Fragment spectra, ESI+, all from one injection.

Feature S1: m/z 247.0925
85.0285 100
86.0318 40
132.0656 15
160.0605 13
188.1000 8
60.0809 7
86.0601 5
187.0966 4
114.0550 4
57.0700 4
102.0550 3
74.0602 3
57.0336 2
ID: Composition C9H15N2O6+; not identified further. Class: Carboxylic acids and derivatives. Estimated probability 1.00. Observed at 4.5 min. CE 35.
Structure candidates, most likely first: 10% O=C(O)CN(CO)CCN(CC(=O)O)CC(=O)O as [M+H-H2O]+; 7% C=[N+](CCN(CC(=O)O)CC(=O)O)CC(=O)O as [M]+; 3% O=C(O)CN(CCN1COC(=O)C1)CC(=O)O as [M+H]+ (in silico); 80% none of these
Peaks: 160.0605 C6H10NO4+ (C3H5NO2 lost); 132.0656 C5H10NO3+; 86.0601 C4H8NO+; 85.0285 C4H5O2+; 60.0809 C3H10N+

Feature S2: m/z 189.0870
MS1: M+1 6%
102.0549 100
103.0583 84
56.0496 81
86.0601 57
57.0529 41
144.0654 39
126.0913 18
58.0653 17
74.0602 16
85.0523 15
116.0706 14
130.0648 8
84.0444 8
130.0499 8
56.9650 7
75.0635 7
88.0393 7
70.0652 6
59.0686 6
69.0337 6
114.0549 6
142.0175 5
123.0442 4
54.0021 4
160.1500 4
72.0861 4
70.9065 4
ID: Composition C7H13N2O4+; not identified further. Estimated probability 0.94. Observed at 4.6 min. CE 35.
Peaks: 144.0654 C6H10NO3+ (CH3NO lost); 130.0499 C5H8NO3+ (C2H5NO lost); 116.0706 C5H10NO2+ (C2H3NO2 lost); 114.0549 C5H8NO2+ (C2H5NO2 lost); 102.0549 C4H8NO2+ (C3H5NO2 lost); 88.0393 C3H6NO2+; 86.0601 C4H8NO+; 84.0444 C4H6NO+; 74.0602 C3H8NO+; 70.0652 C4H8N+; 69.0337 C4H5O+; 58.0653 C3H8N+; 56.0496 C3H6N+

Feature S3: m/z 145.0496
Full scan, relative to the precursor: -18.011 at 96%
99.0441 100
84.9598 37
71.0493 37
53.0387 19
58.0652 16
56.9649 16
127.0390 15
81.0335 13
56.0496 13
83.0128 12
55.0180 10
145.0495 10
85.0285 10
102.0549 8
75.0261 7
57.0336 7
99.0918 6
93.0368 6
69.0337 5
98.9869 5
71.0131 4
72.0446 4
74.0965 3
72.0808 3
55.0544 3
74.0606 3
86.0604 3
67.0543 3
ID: Composition C6H9O4+; not identified further. Estimated probability 1.00. Observed at 4.6 min. CE 35.
Peaks: 145.0495 C6H9O4+ (precursor); 127.0390 C6H7O3+ (H2O lost); 99.0441 C5H7O2+ (CH2O2 lost); 85.0285 C4H5O2+ (C2H4O2 lost); 83.0128 C4H3O2+ (C2H6O2 lost); 81.0335 C5H5O+ (CH2O2 + H2O lost); 71.0493 C4H7O+ (C2H2O3 lost); 71.0131 C3H3O2+ (C3H6O2 lost); 69.0337 C4H5O+ (C2H4O3 lost); 57.0336 C3H5O+ (C3H4O3 lost); 55.0180 C3H3O+ (C3H6O3 lost); 53.0387 C4H5+ (C2H4O4 lost)

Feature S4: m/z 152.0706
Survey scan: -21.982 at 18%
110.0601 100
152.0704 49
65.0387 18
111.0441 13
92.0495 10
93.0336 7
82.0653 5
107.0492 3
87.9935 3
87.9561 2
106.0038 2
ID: [M+H]+ of Acetaminophen (C8H9NO2); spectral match. CC(=O)Nc1ccc(O)cc1 Ambiguous: 2-Acetamidophenol (CC(=O)Nc1ccccc1O) fits too. (Phenols). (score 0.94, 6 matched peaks). Observed at 4.6 min. CE 35.
Peaks: 152.0704 C8H10NO2+ (precursor); 111.0441 C6H7O2+ (C2H3N lost); 110.0601 C6H8NO+ (C2H2O lost); 93.0336 C6H5O+ (C2H5NO lost); 92.0495 C6H6N+ (C2H4O2 lost); 82.0653 C5H8N+ (C3H2O2 lost); 65.0387 C5H5+ (C3H5NO2 lost)

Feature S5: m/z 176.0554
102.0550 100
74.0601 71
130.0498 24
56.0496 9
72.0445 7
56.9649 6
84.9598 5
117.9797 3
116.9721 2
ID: Composition C6H10NO5+; not identified further. Class: Carboxylic acids and derivatives. Estimated probability 1.00. Observed at 4.6 min. CE 35.
Peaks: 130.0498 C5H8NO3+ (CH2O2 lost); 102.0550 C4H8NO2+ (C2H2O3 lost); 74.0601 C3H8NO+; 72.0445 C3H6NO+; 56.0496 C3H6N+

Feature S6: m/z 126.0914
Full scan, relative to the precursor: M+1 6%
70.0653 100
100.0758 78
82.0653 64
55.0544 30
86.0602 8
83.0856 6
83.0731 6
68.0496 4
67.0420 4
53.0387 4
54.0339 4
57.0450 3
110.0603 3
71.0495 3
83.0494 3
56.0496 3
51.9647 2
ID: Composition C7H12NO+; not identified further. May be an in-source fragment. Estimated probability 0.99. Observed at 4.6 min. CE 35.
Peaks: 100.0758 C5H10NO+ (C2H2 lost); 86.0602 C4H8NO+ (C3H4 lost); 83.0856 C6H11+ (HNCO lost); 82.0653 C5H8N+ (C2H4O lost); 70.0653 C4H8N+ (C3H4O lost); 55.0544 C4H7+ (C3H5NO lost)

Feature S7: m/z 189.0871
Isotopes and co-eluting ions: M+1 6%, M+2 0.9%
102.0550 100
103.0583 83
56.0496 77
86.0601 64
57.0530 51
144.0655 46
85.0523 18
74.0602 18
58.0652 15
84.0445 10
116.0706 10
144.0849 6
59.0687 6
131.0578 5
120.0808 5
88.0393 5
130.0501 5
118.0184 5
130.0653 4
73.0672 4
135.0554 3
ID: Composition C7H13N2O4+; not identified further. Estimated probability 0.94. Observed at 4.6 min. CE 35.
Peaks: 144.0655 C6H10NO3+ (CH3NO lost); 130.0501 C5H8NO3+ (C2H5NO lost); 116.0706 C5H10NO2+ (C2H3NO2 lost); 102.0550 C4H8NO2+ (C3H5NO2 lost); 88.0393 C3H6NO2+; 86.0601 C4H8NO+; 84.0445 C4H6NO+; 74.0602 C3H8NO+; 58.0652 C3H8N+; 56.0496 C3H6N+

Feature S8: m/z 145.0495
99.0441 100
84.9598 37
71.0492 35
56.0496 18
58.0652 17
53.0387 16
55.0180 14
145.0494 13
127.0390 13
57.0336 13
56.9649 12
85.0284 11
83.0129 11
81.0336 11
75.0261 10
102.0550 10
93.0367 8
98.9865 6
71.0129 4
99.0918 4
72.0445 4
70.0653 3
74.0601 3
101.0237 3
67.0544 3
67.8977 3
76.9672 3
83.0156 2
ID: Composition C6H9O4+; not identified further. Estimated probability 1.00. Observed at 4.6 min. CE 35.
Peaks: 145.0494 C6H9O4+ (precursor); 127.0390 C6H7O3+ (H2O lost); 99.0441 C5H7O2+ (CH2O2 lost); 85.0284 C4H5O2+ (C2H4O2 lost); 83.0129 C4H3O2+ (C2H6O2 lost); 81.0336 C5H5O+ (CH2O2 + H2O lost); 71.0492 C4H7O+ (C2H2O3 lost); 71.0129 C3H3O2+ (C3H6O2 lost); 57.0336 C3H5O+ (C3H4O3 lost); 55.0180 C3H3O+ (C3H6O3 lost); 53.0387 C4H5+ (C2H4O4 lost)

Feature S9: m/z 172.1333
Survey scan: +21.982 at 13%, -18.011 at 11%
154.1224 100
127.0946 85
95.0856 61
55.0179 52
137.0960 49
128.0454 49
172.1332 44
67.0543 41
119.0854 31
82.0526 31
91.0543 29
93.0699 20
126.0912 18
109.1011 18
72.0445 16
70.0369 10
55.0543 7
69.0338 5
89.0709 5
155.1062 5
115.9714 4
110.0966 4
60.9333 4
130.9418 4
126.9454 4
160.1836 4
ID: Composition C9H18NO2+; not identified further. Class: Carboxylic acids and derivatives. Estimated probability 1.00. Observed at 4.6 min. CE 35.
Peaks: 172.1332 C9H18NO2+ (precursor); 155.1062 C9H15O2+ (NH3 lost); 154.1224 C9H16NO+ (H2O lost); 137.0960 C9H13O+ (H2O + NH3 lost); 126.0912 C7H12NO+ (C2H6O lost); 119.0854 C9H11+ (2 H2O + NH3 lost); 110.0966 C7H12N+ (C2H6O2 lost); 109.1011 C8H13+ (CH5NO2 lost); 95.0856 C7H11+ (C2H7NO2 lost); 93.0699 C7H9+ (C2H9NO2 lost); 91.0543 C7H7+ (C2H11NO2 lost); 72.0445 C3H6NO+; 69.0338 C4H5O+; 67.0543 C5H7+; 55.0543 C4H7+; 55.0179 C3H3O+

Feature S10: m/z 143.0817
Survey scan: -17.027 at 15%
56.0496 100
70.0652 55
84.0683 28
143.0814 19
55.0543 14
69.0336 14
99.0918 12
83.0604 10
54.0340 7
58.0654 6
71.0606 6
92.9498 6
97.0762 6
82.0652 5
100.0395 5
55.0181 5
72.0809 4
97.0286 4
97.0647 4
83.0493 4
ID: Composition C6H11N2O2+; not identified further. Estimated probability 1.00. Observed at 4.6 min. CE 35.
Peaks: 143.0814 C6H11N2O2+ (precursor); 100.0395 C4H6NO2+ (C2H5N lost); 99.0918 C5H11N2+ (CO2 lost); 97.0762 C5H9N2+ (CH2O2 lost); 83.0604 C4H7N2+ (C2H4O2 lost); 82.0652 C5H8N+ (CH3NO2 lost); 72.0809 C4H10N+ (C2HNO2 lost); 71.0606 C3H7N2+ (C3H4O2 lost); 70.0652 C4H8N+ (C2H3NO2 lost); 69.0336 C4H5O+ (C2H6N2O lost); 58.0654 C3H8N+ (C3H3NO2 lost); 56.0496 C3H6N+ (C3H5NO2 lost); 55.0543 C4H7+ (C2H4N2O2 lost); 55.0181 C3H3O+ (C3H8N2O lost); 54.0340 C3H4N+ (C3H7NO2 lost)

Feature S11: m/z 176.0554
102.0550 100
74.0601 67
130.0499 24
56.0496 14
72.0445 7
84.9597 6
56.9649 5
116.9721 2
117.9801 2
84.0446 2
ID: Composition C6H10NO5+; not identified further. Class: Carboxylic acids and derivatives. Estimated probability 1.00. Observed at 4.6 min. CE 35.
Peaks: 130.0499 C5H8NO3+ (CH2O2 lost); 102.0550 C4H8NO2+ (C2H2O3 lost); 74.0601 C3H8NO+; 72.0445 C3H6NO+; 56.0496 C3H6N+

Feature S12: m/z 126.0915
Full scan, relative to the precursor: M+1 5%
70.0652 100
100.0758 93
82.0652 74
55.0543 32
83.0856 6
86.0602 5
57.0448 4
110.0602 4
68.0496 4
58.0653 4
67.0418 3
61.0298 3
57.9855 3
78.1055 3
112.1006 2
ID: Composition C7H12NO+; not identified further. May be an in-source fragment. Estimated probability 0.99. Observed at 4.6 min. CE 35.
Peaks: 110.0602 C6H8NO+ (CH4 lost); 100.0758 C5H10NO+ (C2H2 lost); 86.0602 C4H8NO+ (C3H4 lost); 83.0856 C6H11+ (HNCO lost); 82.0652 C5H8N+ (C2H4O lost); 70.0652 C4H8N+ (C3H4O lost); 55.0543 C4H7+ (C3H5NO lost)

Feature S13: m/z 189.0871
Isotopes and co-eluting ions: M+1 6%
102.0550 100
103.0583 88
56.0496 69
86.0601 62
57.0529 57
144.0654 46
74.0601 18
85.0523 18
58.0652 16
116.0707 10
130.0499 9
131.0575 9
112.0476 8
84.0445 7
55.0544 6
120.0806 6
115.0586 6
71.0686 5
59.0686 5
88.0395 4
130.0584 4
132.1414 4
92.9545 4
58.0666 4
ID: Composition C7H13N2O4+; not identified further. Estimated probability 0.94. Observed at 4.7 min. CE 35.
Peaks: 144.0654 C6H10NO3+ (CH3NO lost); 130.0499 C5H8NO3+ (C2H5NO lost); 116.0707 C5H10NO2+ (C2H3NO2 lost); 102.0550 C4H8NO2+ (C3H5NO2 lost); 88.0395 C3H6NO2+; 86.0601 C4H8NO+; 84.0445 C4H6NO+; 74.0601 C3H8NO+; 58.0652 C3H8N+; 56.0496 C3H6N+; 55.0544 C4H7+

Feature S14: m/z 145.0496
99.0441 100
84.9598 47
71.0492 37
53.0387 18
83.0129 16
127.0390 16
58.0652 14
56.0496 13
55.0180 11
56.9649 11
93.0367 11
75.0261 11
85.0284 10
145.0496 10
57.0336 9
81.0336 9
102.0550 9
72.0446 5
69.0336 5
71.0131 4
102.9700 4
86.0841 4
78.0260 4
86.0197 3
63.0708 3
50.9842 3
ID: Composition C6H9O4+; not identified further. Estimated probability 1.00. Observed at 4.7 min. CE 35.
Peaks: 145.0496 C6H9O4+ (precursor); 127.0390 C6H7O3+ (H2O lost); 99.0441 C5H7O2+ (CH2O2 lost); 85.0284 C4H5O2+ (C2H4O2 lost); 83.0129 C4H3O2+ (C2H6O2 lost); 81.0336 C5H5O+ (CH2O2 + H2O lost); 71.0492 C4H7O+ (C2H2O3 lost); 71.0131 C3H3O2+ (C3H6O2 lost); 69.0336 C4H5O+ (C2H4O3 lost); 57.0336 C3H5O+ (C3H4O3 lost); 55.0180 C3H3O+ (C3H6O3 lost); 53.0387 C4H5+ (C2H4O4 lost)

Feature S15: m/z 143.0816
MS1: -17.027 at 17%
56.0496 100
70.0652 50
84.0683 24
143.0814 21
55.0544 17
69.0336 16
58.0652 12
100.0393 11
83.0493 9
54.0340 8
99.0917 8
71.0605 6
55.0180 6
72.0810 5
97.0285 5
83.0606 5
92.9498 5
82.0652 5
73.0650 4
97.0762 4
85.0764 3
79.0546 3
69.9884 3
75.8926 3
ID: Composition C6H11N2O2+; not identified further. Estimated probability 1.00. Observed at 4.7 min. CE 35.
Peaks: 143.0814 C6H11N2O2+ (precursor); 100.0393 C4H6NO2+ (C2H5N lost); 99.0917 C5H11N2+ (CO2 lost); 97.0285 C5H5O2+ (CH6N2 lost); 83.0606 C4H7N2+ (C2H4O2 lost); 83.0493 C5H7O+ (CH4N2O lost); 82.0652 C5H8N+ (CH3NO2 lost); 73.0650 C4H9O+ (C2H2N2O lost); 72.0810 C4H10N+ (C2HNO2 lost); 71.0605 C3H7N2+ (C3H4O2 lost); 70.0652 C4H8N+ (C2H3NO2 lost); 69.0336 C4H5O+ (C2H6N2O lost); 58.0652 C3H8N+ (C3H3NO2 lost); 56.0496 C3H6N+ (C3H5NO2 lost); 55.0544 C4H7+ (C2H4N2O2 lost); 55.0180 C3H3O+ (C3H8N2O lost); 54.0340 C3H4N+ (C3H7NO2 lost)

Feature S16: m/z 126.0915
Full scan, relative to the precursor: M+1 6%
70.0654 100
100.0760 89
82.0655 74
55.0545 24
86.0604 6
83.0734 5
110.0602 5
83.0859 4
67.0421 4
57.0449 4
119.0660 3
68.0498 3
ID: Composition C7H12NO+; not identified further. May be an in-source fragment. Estimated probability 0.99. Observed at 4.7 min. CE 35.
Peaks: 110.0602 C6H8NO+ (CH4 lost); 100.0760 C5H10NO+ (C2H2 lost); 86.0604 C4H8NO+ (C3H4 lost); 83.0859 C6H11+ (HNCO lost); 82.0655 C5H8N+ (C2H4O lost); 70.0654 C4H8N+ (C3H4O lost); 55.0545 C4H7+ (C3H5NO lost)

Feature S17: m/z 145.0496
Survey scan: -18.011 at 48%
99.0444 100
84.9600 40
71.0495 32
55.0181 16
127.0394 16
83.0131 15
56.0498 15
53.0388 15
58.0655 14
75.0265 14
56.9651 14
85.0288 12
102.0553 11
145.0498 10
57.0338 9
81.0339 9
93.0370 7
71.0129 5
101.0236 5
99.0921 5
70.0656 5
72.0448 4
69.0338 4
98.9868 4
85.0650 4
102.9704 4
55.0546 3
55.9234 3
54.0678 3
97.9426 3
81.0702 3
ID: Composition C6H9O4+; not identified further. Estimated probability 1.00. Observed at 4.7 min. CE 35.
Peaks: 145.0498 C6H9O4+ (precursor); 127.0394 C6H7O3+ (H2O lost); 101.0236 C4H5O3+ (C2H4O lost); 99.0444 C5H7O2+ (CH2O2 lost); 85.0288 C4H5O2+ (C2H4O2 lost); 83.0131 C4H3O2+ (C2H6O2 lost); 81.0339 C5H5O+ (CH2O2 + H2O lost); 71.0495 C4H7O+ (C2H2O3 lost); 71.0129 C3H3O2+ (C3H6O2 lost); 69.0338 C4H5O+ (C2H4O3 lost); 57.0338 C3H5O+ (C3H4O3 lost); 55.0181 C3H3O+ (C3H6O3 lost); 53.0388 C4H5+ (C2H4O4 lost)

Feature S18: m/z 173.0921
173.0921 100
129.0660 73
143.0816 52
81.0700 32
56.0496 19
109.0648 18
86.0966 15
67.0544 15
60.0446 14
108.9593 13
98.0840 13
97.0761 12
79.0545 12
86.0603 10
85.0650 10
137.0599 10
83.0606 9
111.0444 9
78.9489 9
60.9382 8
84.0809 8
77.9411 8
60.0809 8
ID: Composition C7H13N2O3+; not identified further. Estimated probability 0.90. Observed at 4.7 min. CE 35.
Structure candidates for C7H13N2O3 [M]+, most likely first: 15% O=C(O)C[N+]1(CCO)C=NCC1; 85% none of these
Peaks: 173.0921 C7H13N2O3+ (precursor); 143.0816 C6H11N2O2+ (CH2O lost); 129.0660 C5H9N2O2+ (C2H4O lost); 111.0444 C6H7O2+ (CH6N2O lost); 97.0761 C5H9N2+ (C2H4O3 lost); 86.0966 C5H12N+ (C2HNO3 lost); 86.0603 C4H8NO+ (C3H5NO2 lost); 85.0650 C5H9O+ (C2H4N2O2 lost); 84.0809 C5H10N+ (C2H3NO3 lost); 83.0606 C4H7N2+ (C3H6O3 lost); 81.0700 C6H9+ (CH4N2O3 lost); 79.0545 C6H7+ (CH6N2O3 lost); 67.0544 C5H7+; 60.0809 C3H10N+; 60.0446 C2H6NO+; 56.0496 C3H6N+

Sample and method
Instrument: Thermo Orbitrap ID-X tribrid
Study design: Plasma metabolomics of adult COVID-19 patients to find metabolite changes linked to disease severity (non-severe outpatients versus severe hospitalized patients).
Run details: run type: pooled QC; material: Blood (plasma); chromatography: Reversed phase; Thermo Accucore C18 (100 2.1mm, 2.6um)
Dataset: Metabolomics of COVID patients
